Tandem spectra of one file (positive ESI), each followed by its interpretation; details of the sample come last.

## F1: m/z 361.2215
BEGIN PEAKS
- 259.1536 [5]
- 185.0806 [68] (C9H13O4+)
- 157.0131 [8] (C6H5O5+)
- 139.0027 [5]
- 129.0182 [100] (C5H5O4+)
END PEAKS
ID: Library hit: Tributyl citrate; C18H32O7; [M+H]+; CCCCOC(=O)CC(O)(CC(=O)OCCCC)C(=O)OCCCC. RT 16.8 min. CE 30.

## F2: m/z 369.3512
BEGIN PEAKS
- 369.3510 [100] (C27H45+ precursor)
- 287.2727 [7]
- 243.2104 [8] (C18H27+)
- 233.2257 [6]
- 215.1792 [10] (C16H23+)
- 203.1793 [6] (C15H23+)
- 201.1637 [6] (C15H21+)
- 189.1640 [7] (C14H21+)
- 175.1479 [14] (C13H19+)
- 163.1477 [8] (C12H19+)
- 161.1322 [37] (C12H17+)
- 149.1323 [16] (C11H17+)
- 147.1167 [33] (C11H15+)
- 135.1167 [20] (C10H15+)
- 133.1013 [9] (C10H13+)
- 123.1167 [11] (C9H15+)
- 121.1013 [9] (C9H13+)
- 119.0856 [6] (C9H11+)
- 109.1014 [32] (C8H13+)
- 107.0858 [10] (C8H11+)
- 105.0699 [7] (C8H9+)
- 97.1016 [9] (C7H13+)
- 95.0860 [23] (C7H11+)
- 83.0861 [11] (C6H11+)
- 81.0704 [24] (C6H9+)
- 69.0706 [8] (C5H9+)
- 67.0549 [8] (C5H7+)
- 57.0707 [7] (C4H9+)
END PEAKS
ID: Ion formula C27H45+; adduct and structure open. Likely class: Steroids and steroid derivatives. RT 16.8 min. CE 30.
Candidates, with the chance of each: Cholestan-3-One, CC(C)CCCC(C)C1CCC2C3CCC4CC(=O)CCC4(C)C3CCC12C as [M+H-H2O]+, p=0.18 | 5-beta-cholestan-3-beta,6-beta-diol, CC(C)CCCC(C)C1CCC2C3CC(O)C4CC(O)CCC4(C)C3CCC12C as [M+H-2H2O]+, p=0.07 | 5beta-cholestane-3alpha,7alpha-diol, CC(C)CCCC(C)C1CCC2C3C(O)CC4CC(O)CCC4(C)C3CCC12C as [M+H-2H2O]+, p=0.06 | 5alpha-Hydroxycholesterol, CC(C)CCCC(C)C1CCC2C3CCC4(O)CC(O)CCC4(C)C3CCC12C as [M+H-2H2O]+, p=0.06 | CC(C)CCCC(C)C1CCC2C3CCC4CC(O)CC(O)C4(C)C3CCC12C as [M+H-2H2O]+, p=0.05 | something else, p=0.58

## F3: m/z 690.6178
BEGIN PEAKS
- 369.3510 [100]
- 287.2725 [5]
- 259.2420 [5] (C19H31+)
- 243.2105 [5] (C18H27+)
- 215.1796 [5] (C16H23+)
- 203.1797 [5] (C15H23+)
- 175.1480 [9] (C13H19+)
- 161.1322 [22] (C12H17+)
- 149.1323 [9] (C11H17+)
- 147.1167 [24] (C11H15+)
- 135.1167 [11] (C10H15+)
- 133.1014 [5] (C10H13+)
- 123.1171 [6] (C9H15+)
- 121.1013 [5] (C9H13+)
- 111.1169 [4] (C8H15+)
- 109.1013 [13] (C8H13+)
- 107.0860 [4] (C8H11+)
- 97.1014 [5] (C7H13+)
- 95.0860 [14] (C7H11+)
- 83.0861 [6] (C6H11+)
- 81.0704 [8] (C6H9+)
- 71.0863 [6] (C5H11+)
- 57.0706 [4] (C4H9+)
END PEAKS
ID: cholesteryl ester; CE 20:4; C47H76O2; [M+NH4]+. The chain is known only by its carbons and double bonds. RT 16.9 min. CE 30.

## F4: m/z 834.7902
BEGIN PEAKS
- 589.5549 [96]
- 575.5002 [15]
- 571.6614 [5]
- 563.5388 [41]
- 561.5248 [32] (C37H69O3+)
- 549.4865 [33]
- 535.5083 [100] (C35H67O3+)
- 307.2967 [6]
- 135.1169 [6] (C10H15+)
- 125.1322 [10] (C9H17+)
- 123.1171 [7] (C9H15+)
- 121.1010 [8] (C9H13+)
- 111.1172 [35] (C8H15+)
- 109.1013 [14] (C8H13+)
- 107.0860 [4] (C8H11+)
- 97.1016 [71] (C7H13+)
- 97.0387 [6]
- 95.0860 [28] (C7H11+)
- 93.0698 [5] (C7H9+)
- 85.1017 [36] (C6H13+)
- 83.0861 [82] (C6H11+)
- 81.0704 [23] (C6H9+)
- 71.0862 [59] (C5H11+)
- 69.0706 [81] (C5H9+)
- 67.0549 [17] (C5H7+)
- 64.9859 [4]
END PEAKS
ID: Best ion formula, uncertain: C53H104NO5+. RT 16.9 min. CE 30.

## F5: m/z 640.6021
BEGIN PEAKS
- 369.3508 [100]
- 259.2415 [6]
- 243.2108 [7] (C18H27+)
- 233.2262 [4] (C17H29+)
- 215.1790 [6] (C16H23+)
- 175.1478 [5] (C13H19+)
- 161.1323 [15] (C12H17+)
- 149.1326 [6] (C11H17+)
- 147.1168 [18] (C11H15+)
- 135.1162 [11] (C10H15+)
- 123.1169 [5] (C9H15+)
- 121.1011 [5] (C9H13+)
- 109.1014 [11] (C8H13+)
- 95.0861 [10] (C7H11+)
- 83.0859 [5] (C6H11+)
- 81.0702 [6] (C6H9+)
- 71.0862 [6] (C5H11+)
- 57.0708 [4] (C4H9+)
END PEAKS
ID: Fragments are those of a cholesteryl ester. Mass fits CE 16:1, C43H74O2, as [M+NH4]+. RT 17.0 min. CE 30.

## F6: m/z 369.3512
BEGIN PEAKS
- 369.3509 [100] (C27H45+ precursor)
- 243.2102 [8]
- 215.1791 [10] (C16H23+)
- 203.1793 [8] (C15H23+)
- 189.1634 [8] (C14H21+)
- 175.1480 [14] (C13H19+)
- 163.1477 [8] (C12H19+)
- 161.1322 [38] (C12H17+)
- 149.1324 [15] (C11H17+)
- 147.1166 [35] (C11H15+)
- 135.1167 [24] (C10H15+)
- 133.1010 [10] (C10H13+)
- 123.1169 [11] (C9H15+)
- 121.1013 [12] (C9H13+)
- 119.0855 [7] (C9H11+)
- 111.1171 [6] (C8H15+)
- 109.1014 [23] (C8H13+)
- 107.0858 [8] (C8H11+)
- 105.0701 [6] (C8H9+)
- 97.1015 [9] (C7H13+)
- 95.0859 [25] (C7H11+)
- 93.0703 [6] (C7H9+)
- 83.0861 [11] (C6H11+)
- 81.0704 [21] (C6H9+)
- 71.0862 [7] (C5H11+)
- 69.0705 [10] (C5H9+)
- 67.0550 [6] (C5H7+)
- 57.0707 [7] (C4H9+)
END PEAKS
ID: Ion formula C27H45+; adduct and structure open. Likely class: Steroids and steroid derivatives. Possibly formed in the source. RT 17.0 min. CE 30.

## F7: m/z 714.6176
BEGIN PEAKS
- 369.3510 [100]
- 243.2104 [5] (C18H27+)
- 215.1793 [5] (C16H23+)
- 203.1793 [5] (C15H23+)
- 175.1479 [8] (C13H19+)
- 161.1318 [16]
- 149.1327 [6] (C11H17+)
- 147.1165 [18] (C11H15+)
- 135.1164 [12] (C10H15+)
- 123.1171 [5] (C9H15+)
- 121.1014 [5] (C9H13+)
- 111.1170 [5] (C8H15+)
- 109.1013 [9] (C8H13+)
- 97.0371 [5]
- 95.0860 [10] (C7H11+)
- 83.0860 [6] (C6H11+)
- 81.0704 [7] (C6H9+)
- 71.9652 [15]
- 57.0705 [4] (C4H9+)
END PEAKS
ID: cholesteryl ester; CE 22:6; C49H76O2; [M+NH4]+. Double-bond position and branching are not determined. RT 17.0 min. CE 30.

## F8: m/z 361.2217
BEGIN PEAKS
- 185.0805 [64] (C9H13O4+)
- 157.0131 [7] (C6H5O5+)
- 129.0182 [100] (C5H5O4+)
END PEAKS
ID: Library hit: Tributyl citrate; C18H32O7; [M+H]+; CCCCOC(=O)CC(O)(CC(=O)OCCCC)C(=O)OCCCC. Compound class: Carboxylic acids and derivatives. RT 17.0 min. CE 30.

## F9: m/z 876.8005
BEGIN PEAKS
- 631.5648 [7]
- 605.5486 [13]
- 603.5338 [52]
- 577.5185 [100]
- 575.5038 [12] (C37H67O4+)
- 551.5037 [5] (C35H67O4+)
- 549.4862 [9]
- 265.2524 [7] (C18H33O+)
- 135.1168 [9] (C10H15+)
- 123.1170 [6] (C9H15+)
- 121.1013 [9] (C9H13+)
- 111.1171 [5] (C8H15+)
- 109.1014 [12] (C8H13+)
- 97.1015 [11] (C7H13+)
- 95.0859 [24] (C7H11+)
- 93.0704 [5] (C7H9+)
- 85.1016 [8] (C6H13+)
- 83.0861 [17] (C6H11+)
- 81.0704 [19] (C6H9+)
- 72.0637 [5]
- 71.0862 [10] (C5H11+)
- 69.0706 [15] (C5H9+)
- 67.0549 [12] (C5H7+)
END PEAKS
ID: Lipid: TG 52:2 (C55H102O6, [M+NH4]+). RT 17.1 min. CE 30.

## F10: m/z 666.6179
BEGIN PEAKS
- 369.3507 [100]
- 287.2730 [4]
- 259.2404 [5]
- 243.2105 [5] (C18H27+)
- 215.1794 [5] (C16H23+)
- 203.1787 [4]
- 189.1633 [5] (C14H21+)
- 175.1479 [9] (C13H19+)
- 161.1323 [19] (C12H17+)
- 149.1321 [8] (C11H17+)
- 147.1166 [17] (C11H15+)
- 135.1168 [14] (C10H15+)
- 133.1009 [4] (C10H13+)
- 123.1169 [4] (C9H15+)
- 121.1012 [6] (C9H13+)
- 109.1013 [9] (C8H13+)
- 95.0858 [8] (C7H11+)
- 85.1015 [4] (C6H13+)
- 81.0704 [7] (C6H9+)
- 71.0861 [6] (C5H11+)
END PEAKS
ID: Level 3: CE 18:2 | C45H76O2 | [M+NH4]+. RT 17.1 min. CE 30.

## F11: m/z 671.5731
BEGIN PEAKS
- 671.5718 [100] (C45H76NaO2+ precursor)
- 370.9609 [3]
- 303.2294 [22] (C18H32NaO2+)
- 293.9097 [3]
- 197.7671 [3]
- 97.0346 [3]
END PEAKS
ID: [M+Na]+ of CE 18:2, C45H76O2. This ion alone may not settle the call. RT 17.1 min. CE 30.

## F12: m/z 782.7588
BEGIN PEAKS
- 565.5550 [5]
- 537.5240 [100] (C35H69O3+)
- 523.4702 [27]
- 509.4924 [78]
- 495.4378 [6]
- 109.1013 [4] (C8H13+)
- 99.1171 [5] (C7H15+)
- 97.1014 [5] (C7H13+)
- 97.0366 [5]
- 95.0859 [7] (C7H11+)
- 85.1017 [51] (C6H13+)
- 81.0705 [5] (C6H9+)
- 71.0862 [69] (C5H11+)
- 57.0707 [75] (C4H9+)
- 57.0343 [29] (C3H5O+)
END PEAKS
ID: Ion C49H100NO5+, likely [M+NH4]+ of C49H96O5; structure open. Likely class: Glycerolipids. RT 17.1 min. CE 30.

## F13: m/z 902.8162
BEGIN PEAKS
- 631.5613 [6]
- 629.5477 [13]
- 605.5441 [11]
- 603.5340 [100]
- 603.4380 [5]
- 601.5163 [6]
- 579.5370 [12] (C37H71O4+)
- 577.5162 [13]
- 575.5024 [5]
- 341.3050 [4] (C21H41O3+)
- 265.2525 [9] (C18H33O+)
- 149.1325 [4] (C11H17+)
- 135.1167 [7] (C10H15+)
- 121.1010 [11] (C9H13+)
- 111.1168 [8] (C8H15+)
- 109.1013 [14] (C8H13+)
- 107.0856 [6] (C8H11+)
- 97.1018 [12] (C7H13+)
- 97.0377 [9]
- 95.0860 [25] (C7H11+)
- 93.0702 [6] (C7H9+)
- 85.1016 [5] (C6H13+)
- 83.0859 [12] (C6H11+)
- 81.0705 [21] (C6H9+)
- 79.0548 [5] (C6H7+)
- 71.0862 [7] (C5H11+)
- 69.0705 [15] (C5H9+)
- 67.0549 [14] (C5H7+)
END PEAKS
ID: triacylglycerol; TG 54:3; C57H104O6; [M+NH4]+. RT 17.1 min. CE 30.

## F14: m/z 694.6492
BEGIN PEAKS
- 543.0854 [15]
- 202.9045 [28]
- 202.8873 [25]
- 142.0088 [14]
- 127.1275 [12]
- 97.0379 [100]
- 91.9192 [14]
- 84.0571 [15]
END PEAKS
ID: Unknown. RT 17.2 min. CE 30.

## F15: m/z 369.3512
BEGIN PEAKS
- 369.3510 [100] (C27H45+ precursor)
- 259.2421 [7] (C19H31+)
- 243.2102 [9]
- 233.2256 [7]
- 215.1794 [9] (C16H23+)
- 203.1793 [8] (C15H23+)
- 189.1635 [9] (C14H21+)
- 175.1480 [15] (C13H19+)
- 163.1479 [7] (C12H19+)
- 161.1323 [33] (C12H17+)
- 149.1324 [16] (C11H17+)
- 147.1166 [38] (C11H15+)
- 135.1167 [25] (C10H15+)
- 133.1012 [10] (C10H13+)
- 123.1170 [9] (C9H15+)
- 121.1012 [11] (C9H13+)
- 119.0858 [6] (C9H11+)
- 111.1171 [7] (C8H15+)
- 109.1014 [24] (C8H13+)
- 107.0859 [8] (C8H11+)
- 97.1016 [7] (C7H13+)
- 95.0859 [25] (C7H11+)
- 93.0702 [6] (C7H9+)
- 83.0861 [10] (C6H11+)
- 81.0704 [22] (C6H9+)
- 71.0862 [7] (C5H11+)
- 69.0705 [7] (C5H9+)
- 57.0706 [6] (C4H9+)
END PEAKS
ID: Ion formula C27H45+; adduct and structure open. Likely class: Steroids and steroid derivatives. Possibly formed in the source. RT 17.2 min. CE 30.

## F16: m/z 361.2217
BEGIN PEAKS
- 185.0806 [64] (C9H13O4+)
- 157.0131 [8] (C6H5O5+)
- 139.0027 [5]
- 129.0183 [100] (C5H5O4+)
- 57.0707 [4] (C4H9+ (piece *CCCC))
END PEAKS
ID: C18H32O7, seen as [M+H]+. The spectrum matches Tributyl citrate, O=C(OCCCC)C(O)(CC(=O)OCCCC)CC(=O)OCCCC (MSI level 2). (Organic acids and derivatives > Carboxylic acids and derivatives). RT 17.2 min. CE 30.

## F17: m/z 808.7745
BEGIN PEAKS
- 563.5398 [96] (C37H71O3+)
- 563.4597 [8]
- 549.4868 [22]
- 537.5229 [36]
- 535.5087 [48] (C35H67O3+)
- 523.4716 [8]
- 509.4924 [65]
- 251.8136 [5]
- 167.1086 [6]
- 160.9363 [6]
- 111.1169 [9] (C8H15+)
- 109.1014 [16] (C8H13+)
- 106.0755 [6]
- 99.1171 [12] (C7H15+)
- 97.1017 [26] (C7H13+)
- 97.0387 [14]
- 97.0336 [7]
- 95.0861 [13] (C7H11+)
- 85.1018 [70] (C6H13+)
- 83.0862 [22] (C6H11+)
- 81.0705 [9] (C6H9+)
- 72.0642 [43]
- 71.0861 [88] (C5H11+)
- 69.0705 [28] (C5H9+)
- 57.0707 [100] (C4H9+)
- 57.0343 [41] (C3H5O+)
END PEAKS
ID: Ion C51H102NO5+, likely [M+NH4]+ of C51H98O5; structure open. RT 17.2 min. CE 30.

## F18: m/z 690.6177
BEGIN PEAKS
- 369.3511 [100]
- 287.2729 [4]
- 259.2411 [6]
- 243.2106 [7] (C18H27+)
- 233.2262 [4] (C17H29+)
- 189.1633 [5] (C14H21+)
- 175.1476 [7]
- 161.1321 [18] (C12H17+)
- 149.1325 [6] (C11H17+)
- 147.1167 [18] (C11H15+)
- 135.1168 [14] (C10H15+)
- 123.1171 [7] (C9H15+)
- 121.1014 [6] (C9H13+)
- 109.1014 [11] (C8H13+)
- 97.1016 [4] (C7H13+)
- 95.0858 [11] (C7H11+)
- 83.0862 [5] (C6H11+)
- 81.0704 [11] (C6H9+)
- 71.0861 [5] (C5H11+)
- 57.0706 [5] (C4H9+)
END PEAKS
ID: Level 3: CE 20:4 | C47H76O2 | [M+NH4]+. RT 17.3 min. CE 30.

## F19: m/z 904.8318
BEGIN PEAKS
- 633.5807 [5]
- 631.5650 [30]
- 605.5497 [100]
- 603.5341 [47]
- 579.5327 [7]
- 577.5187 [29]
- 265.2524 [8] (C18H33O+)
- 135.1169 [9] (C10H15+)
- 123.1170 [5] (C9H15+)
- 121.1013 [10] (C9H13+)
- 111.1171 [5] (C8H15+)
- 109.1015 [12] (C8H13+)
- 97.1016 [14] (C7H13+)
- 95.0860 [26] (C7H11+)
- 93.0704 [5] (C7H9+)
- 85.1017 [8] (C6H13+)
- 83.0861 [17] (C6H11+)
- 81.0705 [22] (C6H9+)
- 71.0862 [12] (C5H11+)
- 69.0706 [13] (C5H9+)
- 67.0550 [13] (C5H7+)
END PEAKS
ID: triacylglycerol; TG 54:2; C57H106O6; [M+NH4]+. RT 17.3 min. CE 30.

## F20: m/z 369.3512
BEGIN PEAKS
- 369.3508 [100] (C27H45+ precursor)
- 259.2417 [7] (C19H31+)
- 257.2258 [6]
- 243.2099 [10]
- 215.1793 [12] (C16H23+)
- 203.1789 [8]
- 189.1634 [9] (C14H21+)
- 175.1478 [16] (C13H19+)
- 163.1477 [7] (C12H19+)
- 161.1322 [37] (C12H17+)
- 149.1323 [15] (C11H17+)
- 147.1167 [33] (C11H15+)
- 135.1167 [23] (C10H15+)
- 133.1011 [8] (C10H13+)
- 123.1169 [9] (C9H15+)
- 121.1012 [12] (C9H13+)
- 119.0855 [7] (C9H11+)
- 111.1171 [7] (C8H15+)
- 109.1014 [23] (C8H13+)
- 107.0859 [9] (C8H11+)
- 105.0701 [6] (C8H9+)
- 97.1015 [9] (C7H13+)
- 95.0859 [23] (C7H11+)
- 83.0861 [12] (C6H11+)
- 81.0704 [20] (C6H9+)
- 71.0862 [7] (C5H11+)
- 69.0705 [9] (C5H9+)
- 57.0707 [7] (C4H9+)
END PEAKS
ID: Ion formula C27H45+; adduct and structure open. Likely class: Steroids and steroid derivatives. Possibly formed in the source. RT 17.4 min. CE 30.

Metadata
Species: Mus musculus
Instrument: Thermo Q Exactive Plus Orbitrap
Sample: strain: N2A Piezo1 knockout cell line; material: Neuro2A cells; time: 48 hours after transfection; method: positive ionization, reversed phase lipidomics; chromatography: Reversed phase; Agilent InfinityLab Poroshell 120 EC-C18 (100 x 3mm,2.7um)
Study: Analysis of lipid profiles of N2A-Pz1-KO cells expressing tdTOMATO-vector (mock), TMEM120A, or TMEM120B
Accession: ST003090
